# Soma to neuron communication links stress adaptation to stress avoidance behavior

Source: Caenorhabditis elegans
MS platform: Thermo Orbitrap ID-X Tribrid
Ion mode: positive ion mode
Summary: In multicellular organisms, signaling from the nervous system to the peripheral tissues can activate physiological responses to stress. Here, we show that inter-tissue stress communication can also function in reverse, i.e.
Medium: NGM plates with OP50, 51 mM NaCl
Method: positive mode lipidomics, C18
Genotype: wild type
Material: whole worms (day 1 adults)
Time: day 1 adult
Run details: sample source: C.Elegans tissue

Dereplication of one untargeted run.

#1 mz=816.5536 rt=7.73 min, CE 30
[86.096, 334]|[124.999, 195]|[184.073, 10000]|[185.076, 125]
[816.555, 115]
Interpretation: Ion formula probably C47H79NO8P+.
Peaks:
184.073: C5H15NO4P+
816.555: C47H79NO8P+ (precursor)

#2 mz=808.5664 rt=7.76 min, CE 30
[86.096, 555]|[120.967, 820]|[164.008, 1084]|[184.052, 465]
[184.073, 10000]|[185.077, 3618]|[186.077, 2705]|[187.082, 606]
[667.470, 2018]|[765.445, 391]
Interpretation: Not annotated.

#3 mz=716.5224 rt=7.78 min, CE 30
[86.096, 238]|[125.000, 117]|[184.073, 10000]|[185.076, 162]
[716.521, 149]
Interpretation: C39H75NO8P+; most likely C39H74NO8P as [M+H]+. No structure assigned. Likely class: Glycerophospholipids. (p = 0.97).
Peaks:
184.073: C5H15NO4P+
716.521: C39H75NO8P+ (precursor)

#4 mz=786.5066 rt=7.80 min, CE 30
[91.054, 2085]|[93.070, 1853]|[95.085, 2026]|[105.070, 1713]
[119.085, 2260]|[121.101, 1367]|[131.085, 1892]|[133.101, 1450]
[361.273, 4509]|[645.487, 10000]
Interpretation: The ion is C45H73NO8P+. Likely class: Glycerophospholipids. (p = 1.00).
Peaks:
91.054: C7H7+
93.070: C7H9+
95.085: C7H11+
105.070: C8H9+
119.085: C9H11+
121.101: C9H13+
131.085: C10H11+
133.101: C10H13+
361.273: C23H37O3+
645.487: C43H65O4+

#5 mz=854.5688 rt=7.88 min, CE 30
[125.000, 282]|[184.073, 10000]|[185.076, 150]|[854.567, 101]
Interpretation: [M+H]+ of PC 42:10, C50H80NO8P. (p = 0.96).
Peaks:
184.073: C5H15NO4P+
854.567: C50H81NO8P+ (precursor)

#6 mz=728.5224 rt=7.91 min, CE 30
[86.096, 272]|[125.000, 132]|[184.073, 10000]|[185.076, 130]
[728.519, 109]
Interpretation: [M+H]+ of PC 32:3, C40H74NO8P. (p = 0.97).
Peaks:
184.073: C5H15NO4P+
728.519: C40H75NO8P+ (precursor)

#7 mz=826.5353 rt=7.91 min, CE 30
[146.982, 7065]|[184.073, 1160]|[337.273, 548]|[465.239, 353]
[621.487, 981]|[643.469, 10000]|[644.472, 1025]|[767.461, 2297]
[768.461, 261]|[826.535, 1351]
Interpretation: C46H78NNaO8P+; most likely C46H78NO8P as [M+Na]+. No structure assigned. Likely class: Glycerophospholipids. (p = 0.99).
Peaks:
146.982: C2H5NaO4P+
337.273: C21H37O3+
621.487: C41H65O4+
767.461: C43H69NaO8P+
826.535: C46H78NNaO8P+ (precursor)

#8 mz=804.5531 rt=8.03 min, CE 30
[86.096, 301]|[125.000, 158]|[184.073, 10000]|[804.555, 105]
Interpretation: [M+H]+ of PC 38:7, C46H78NO8P. (p = 1.00).
Peaks:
184.073: C5H15NO4P+
804.555: C46H79NO8P+ (precursor)

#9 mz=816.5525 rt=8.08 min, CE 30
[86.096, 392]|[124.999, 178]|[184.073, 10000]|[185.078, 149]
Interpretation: Ion formula probably C47H79NO8P+.
Peaks:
184.073: C5H15NO4P+

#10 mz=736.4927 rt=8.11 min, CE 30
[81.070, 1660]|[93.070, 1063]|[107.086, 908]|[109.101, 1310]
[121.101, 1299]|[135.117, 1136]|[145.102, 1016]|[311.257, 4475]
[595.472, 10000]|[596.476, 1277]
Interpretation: [M+H]+ of PE 36:6, C41H70NO8P (rule-based lipid annotation). Sum composition; the individual chains are not resolved.
Peaks:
81.070: C6H9+
93.070: C7H9+
107.086: C8H11+
109.101: C8H13+
121.101: C9H13+
135.117: C10H15+
145.102: C11H13+
311.257: C19H35O3+
595.472: C39H63O4+

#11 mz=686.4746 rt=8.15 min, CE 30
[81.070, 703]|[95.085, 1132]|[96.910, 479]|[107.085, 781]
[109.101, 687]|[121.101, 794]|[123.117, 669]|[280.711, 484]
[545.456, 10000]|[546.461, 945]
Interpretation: Level 3: PE 32:3 | C37H68NO8P | [M+H]+.
Peaks:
81.070: C6H9+
95.085: C7H11+
107.085: C8H11+
109.101: C8H13+
121.101: C9H13+
123.117: C9H15+
545.456: C35H61O4+

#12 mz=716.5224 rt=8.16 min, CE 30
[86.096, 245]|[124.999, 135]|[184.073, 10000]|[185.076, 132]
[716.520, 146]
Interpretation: C39H75NO8P+; most likely C39H74NO8P as [M+H]+. No structure assigned. Likely class: Glycerophospholipids. (p = 0.97).
Peaks:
184.073: C5H15NO4P+
716.520: C39H75NO8P+ (precursor)

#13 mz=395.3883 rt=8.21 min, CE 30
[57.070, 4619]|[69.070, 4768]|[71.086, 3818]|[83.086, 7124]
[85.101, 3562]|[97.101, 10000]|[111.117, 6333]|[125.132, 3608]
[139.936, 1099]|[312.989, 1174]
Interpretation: The ion is C26H51O2+. (p = 0.98).
Peaks:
57.070: C4H9+
69.070: C5H9+
71.086: C5H11+
83.086: C6H11+
85.101: C6H13+
97.101: C7H13+
111.117: C8H15+
125.132: C9H17+

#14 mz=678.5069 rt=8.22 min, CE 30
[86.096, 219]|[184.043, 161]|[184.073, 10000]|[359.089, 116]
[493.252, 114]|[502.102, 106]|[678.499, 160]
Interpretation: Lipid: PC 28:0 (C36H72NO8P, [M+H]+).
Peaks:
184.073: C5H15NO4P+
678.499: C36H73NO8P+ (precursor)

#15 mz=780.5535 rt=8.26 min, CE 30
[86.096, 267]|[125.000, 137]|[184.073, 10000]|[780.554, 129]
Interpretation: C44H79NO8P+; most likely C44H78NO8P as [M+H]+. No structure assigned. Likely class: Glycerophospholipids. (p = 1.00).
Peaks:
184.073: C5H15NO4P+
780.554: C44H79NO8P+ (precursor)

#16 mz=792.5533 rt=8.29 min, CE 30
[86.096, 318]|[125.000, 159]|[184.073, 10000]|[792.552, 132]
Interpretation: Ion formula probably C45H79NO8P+.
Peaks:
184.073: C5H15NO4P+
792.552: C45H79NO8P+ (precursor)

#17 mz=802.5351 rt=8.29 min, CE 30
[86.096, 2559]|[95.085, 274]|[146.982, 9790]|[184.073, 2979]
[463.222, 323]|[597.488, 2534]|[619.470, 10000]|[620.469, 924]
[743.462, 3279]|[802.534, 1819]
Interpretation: C44H78NNaO8P+; most likely C44H78NO8P as [M+Na]+. No structure assigned. Likely class: Glycerophospholipids. (p = 0.95).
Peaks:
86.096: C5H12N+
146.982: C2H5NaO4P+
597.488: C39H65O4+
743.462: C41H69NaO8P+
802.534: C44H78NNaO8P+ (precursor)

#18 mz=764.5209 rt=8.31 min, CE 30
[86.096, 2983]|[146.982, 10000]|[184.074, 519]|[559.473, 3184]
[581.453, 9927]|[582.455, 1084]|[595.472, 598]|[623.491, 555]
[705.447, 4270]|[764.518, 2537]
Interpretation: C41H76NNaO8P+; most likely C41H76NO8P as [M+Na]+. No structure assigned. Likely class: Glycerophospholipids. (p = 0.97).
Peaks:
86.096: C5H12N+
146.982: C2H5NaO4P+
595.472: C39H63O4+
705.447: C38H67NaO8P+
764.518: C41H76NNaO8P+ (precursor)

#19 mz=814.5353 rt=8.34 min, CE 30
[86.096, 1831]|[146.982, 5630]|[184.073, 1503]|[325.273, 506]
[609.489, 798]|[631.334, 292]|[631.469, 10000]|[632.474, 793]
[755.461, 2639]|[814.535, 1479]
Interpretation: C45H78NNaO8P+; most likely C45H78NO8P as [M+Na]+. No structure assigned. Likely class: Glycerophospholipids. (p = 0.99).
Peaks:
86.096: C5H12N+
146.982: C2H5NaO4P+
325.273: C20H37O3+
755.461: C42H69NaO8P+
814.535: C45H78NNaO8P+ (precursor)

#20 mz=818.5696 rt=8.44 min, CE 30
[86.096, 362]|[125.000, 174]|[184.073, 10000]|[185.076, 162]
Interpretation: C47H81NO8P+; most likely C47H80NO8P as [M+H]+. No structure assigned. Likely class: Glycerophospholipids. (p = 0.94).
Peaks:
184.073: C5H15NO4P+

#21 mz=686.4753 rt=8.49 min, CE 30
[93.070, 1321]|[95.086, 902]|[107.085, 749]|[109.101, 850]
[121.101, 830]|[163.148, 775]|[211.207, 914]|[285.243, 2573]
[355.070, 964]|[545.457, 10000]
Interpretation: Lipid: PE 32:3 (C37H68NO8P, [M+H]+).
Peaks:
93.070: C7H9+
95.086: C7H11+
107.085: C8H11+
109.101: C8H13+
121.101: C9H13+
163.148: C12H19+
285.243: C17H33O3+
545.457: C35H61O4+

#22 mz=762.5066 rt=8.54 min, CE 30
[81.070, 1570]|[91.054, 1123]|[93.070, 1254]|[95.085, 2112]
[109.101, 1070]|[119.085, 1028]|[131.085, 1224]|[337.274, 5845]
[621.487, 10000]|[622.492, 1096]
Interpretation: Lipid: PE 38:7 (C43H72NO8P, [M+H]+).
Peaks:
81.070: C6H9+
91.054: C7H7+
93.070: C7H9+
95.085: C7H11+
109.101: C8H13+
119.085: C9H11+
131.085: C10H11+
337.274: C21H37O3+
621.487: C41H65O4+

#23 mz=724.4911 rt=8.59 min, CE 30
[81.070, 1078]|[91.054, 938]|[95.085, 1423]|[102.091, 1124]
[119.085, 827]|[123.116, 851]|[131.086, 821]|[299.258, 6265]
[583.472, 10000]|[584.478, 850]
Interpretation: phosphatidylethanolamine; PE 35:5; C40H70NO8P; [M+H]+.
Peaks:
81.070: C6H9+
91.054: C7H7+
95.085: C7H11+
102.091: C5H12NO+
119.085: C9H11+
123.116: C9H15+
131.086: C10H11+
299.258: C18H35O3+
583.472: C38H63O4+

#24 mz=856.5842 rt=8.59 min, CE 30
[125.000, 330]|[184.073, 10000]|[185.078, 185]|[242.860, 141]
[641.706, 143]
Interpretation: [M+H]+ of PC 42:9, C50H82NO8P (rule-based lipid annotation).
Peaks:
184.073: C5H15NO4P+

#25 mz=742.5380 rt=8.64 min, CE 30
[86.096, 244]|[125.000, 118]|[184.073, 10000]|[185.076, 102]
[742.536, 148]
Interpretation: C41H77NO8P+; most likely C41H76NO8P as [M+H]+. No structure assigned. Likely class: Glycerophospholipids. (p = 0.98).
Peaks:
184.073: C5H15NO4P+
742.536: C41H77NO8P+ (precursor)

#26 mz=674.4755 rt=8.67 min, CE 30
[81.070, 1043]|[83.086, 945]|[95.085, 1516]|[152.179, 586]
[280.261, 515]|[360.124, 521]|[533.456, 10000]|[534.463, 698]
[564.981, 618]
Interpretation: Lipid: PE 31:2 (C36H68NO8P, [M+H]+).
Peaks:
81.070: C6H9+
83.086: C6H11+
95.085: C7H11+
533.456: C34H61O4+
534.463: C30H65NO4P+

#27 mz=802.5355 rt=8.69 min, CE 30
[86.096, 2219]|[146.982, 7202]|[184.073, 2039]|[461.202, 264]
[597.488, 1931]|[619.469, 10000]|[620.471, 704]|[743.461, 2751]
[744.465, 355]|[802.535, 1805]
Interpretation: C44H78NNaO8P+; most likely C44H78NO8P as [M+Na]+. No structure assigned. Likely class: Glycerophospholipids. (p = 0.96).
Peaks:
86.096: C5H12N+
146.982: C2H5NaO4P+
597.488: C39H65O4+
743.461: C41H69NaO8P+
802.535: C44H78NNaO8P+ (precursor)

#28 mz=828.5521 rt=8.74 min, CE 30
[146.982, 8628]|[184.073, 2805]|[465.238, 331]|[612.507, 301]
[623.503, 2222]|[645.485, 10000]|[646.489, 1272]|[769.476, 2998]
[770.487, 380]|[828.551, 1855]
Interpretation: C46H80NNaO8P+; most likely C46H80NO8P as [M+Na]+. No structure assigned. Likely class: Glycerophospholipids. (p = 0.96).
Peaks:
146.982: C2H5NaO4P+
623.503: C41H67O4+
769.476: C43H71NaO8P+
828.551: C46H80NNaO8P+ (precursor)

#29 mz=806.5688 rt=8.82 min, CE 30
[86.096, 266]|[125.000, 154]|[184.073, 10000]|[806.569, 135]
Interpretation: [M+H]+ of PC 38:6, C46H80NO8P. (p = 0.96).
Peaks:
184.073: C5H15NO4P+
806.569: C46H81NO8P+ (precursor)

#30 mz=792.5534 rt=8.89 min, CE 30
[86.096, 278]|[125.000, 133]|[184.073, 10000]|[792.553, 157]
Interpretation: Ion formula probably C45H79NO8P+.
Peaks:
184.073: C5H15NO4P+
792.553: C45H79NO8P+ (precursor)

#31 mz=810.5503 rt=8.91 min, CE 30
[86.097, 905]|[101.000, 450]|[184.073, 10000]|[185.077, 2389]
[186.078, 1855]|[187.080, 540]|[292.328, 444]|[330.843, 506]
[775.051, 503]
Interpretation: Not annotated.

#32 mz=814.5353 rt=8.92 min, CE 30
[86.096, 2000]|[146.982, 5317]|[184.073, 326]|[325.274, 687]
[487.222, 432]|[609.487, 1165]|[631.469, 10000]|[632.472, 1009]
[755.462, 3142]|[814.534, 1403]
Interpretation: C45H78NNaO8P+; most likely C45H78NO8P as [M+Na]+. No structure assigned. Likely class: Glycerophospholipids. (p = 0.99).
Peaks:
86.096: C5H12N+
146.982: C2H5NaO4P+
325.274: C20H37O3+
487.222: C25H37NaO6P+
609.487: C40H65O4+
755.462: C42H69NaO8P+
814.534: C45H78NNaO8P+ (precursor)

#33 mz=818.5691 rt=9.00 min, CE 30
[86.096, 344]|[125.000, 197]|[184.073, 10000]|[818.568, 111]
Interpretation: C47H81NO8P+; most likely C47H80NO8P as [M+H]+. No structure assigned. Likely class: Glycerophospholipids. (p = 0.94).
Peaks:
184.073: C5H15NO4P+
818.568: C47H81NO8P+ (precursor)

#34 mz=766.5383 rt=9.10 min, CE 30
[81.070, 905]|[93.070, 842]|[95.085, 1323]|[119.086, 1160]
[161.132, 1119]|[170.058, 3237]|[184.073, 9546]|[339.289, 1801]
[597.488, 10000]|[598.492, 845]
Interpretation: The ion is C43H77NO8P+. Likely class: Glycerophospholipids. (p = 1.00).
Peaks:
81.070: C6H9+
93.070: C7H9+
95.085: C7H11+
119.086: C9H11+
161.132: C12H17+
170.058: C4H13NO4P+
184.073: C5H15NO4P+
339.289: C21H39O3+
597.488: C39H65O4+

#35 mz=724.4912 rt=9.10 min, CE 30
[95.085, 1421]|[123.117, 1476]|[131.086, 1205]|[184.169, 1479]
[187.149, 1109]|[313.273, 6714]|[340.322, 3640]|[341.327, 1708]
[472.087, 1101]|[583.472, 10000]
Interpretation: Lipid: PE 35:5 (C40H70NO8P, [M+H]+).
Peaks:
95.085: C7H11+
123.117: C9H15+
184.169: C11H22NO+
313.273: C19H37O3+
583.472: C38H63O4+

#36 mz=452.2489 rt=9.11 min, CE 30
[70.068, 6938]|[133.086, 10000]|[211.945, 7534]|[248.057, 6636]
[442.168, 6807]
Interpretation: No confident match or formula.

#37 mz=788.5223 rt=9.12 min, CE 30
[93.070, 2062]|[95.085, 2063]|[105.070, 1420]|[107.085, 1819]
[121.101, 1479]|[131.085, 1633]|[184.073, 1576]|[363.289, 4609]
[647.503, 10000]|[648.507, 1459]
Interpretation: The ion is C45H75NO8P+. Likely class: Glycerophospholipids. (p = 1.00).
Peaks:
93.070: C7H9+
95.085: C7H11+
105.070: C8H9+
107.085: C8H11+
121.101: C9H13+
131.085: C10H11+
184.073: C5H15NO4P+
363.289: C23H39O3+
647.503: C43H67O4+

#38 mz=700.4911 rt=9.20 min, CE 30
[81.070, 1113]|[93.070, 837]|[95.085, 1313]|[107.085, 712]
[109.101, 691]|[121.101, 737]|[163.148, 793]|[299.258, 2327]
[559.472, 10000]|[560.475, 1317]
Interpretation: PE 33:3, C38H70NO8P, [M+H]+; phosphatidylethanolamine by its class-specific fragments.
Peaks:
81.070: C6H9+
93.070: C7H9+
95.085: C7H11+
107.085: C8H11+
109.101: C8H13+
121.101: C9H13+
163.148: C12H19+
299.258: C18H35O3+
559.472: C36H63O4+
